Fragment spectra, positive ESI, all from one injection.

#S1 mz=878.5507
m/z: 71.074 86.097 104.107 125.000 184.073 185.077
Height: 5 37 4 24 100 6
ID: Unknown. tR 186 s.

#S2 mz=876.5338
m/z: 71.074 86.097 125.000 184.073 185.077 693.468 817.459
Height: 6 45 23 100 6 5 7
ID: Unassigned. tR 189 s.

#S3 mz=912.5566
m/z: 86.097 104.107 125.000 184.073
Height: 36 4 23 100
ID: Unknown. tR 190 s.

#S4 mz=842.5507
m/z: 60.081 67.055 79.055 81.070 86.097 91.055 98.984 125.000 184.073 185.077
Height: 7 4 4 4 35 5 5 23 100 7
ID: The ion is C43H82NNaO11P+. This ion alone may not settle the call. tR 192 s.

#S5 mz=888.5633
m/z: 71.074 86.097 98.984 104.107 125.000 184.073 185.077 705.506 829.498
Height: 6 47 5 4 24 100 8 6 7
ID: No annotation. tR 201 s.

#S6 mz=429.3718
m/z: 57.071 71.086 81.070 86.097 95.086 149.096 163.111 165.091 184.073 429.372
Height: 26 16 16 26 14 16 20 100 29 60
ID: Peaks explained: 165.091 C10H13O2+, 57.071 C4H9+. Precursor ion composition C29H49O2+; no structure assigned. tR 227 s.

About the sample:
Species: Mus musculus
Acquired on: Q Exactive
Method: C8 column, positive mode, Q Exactive
Extract: methanol-water (1:1)
Latitude and longitude as deposited: 35.19 N, 97.44 W
Material: heart slices
Project: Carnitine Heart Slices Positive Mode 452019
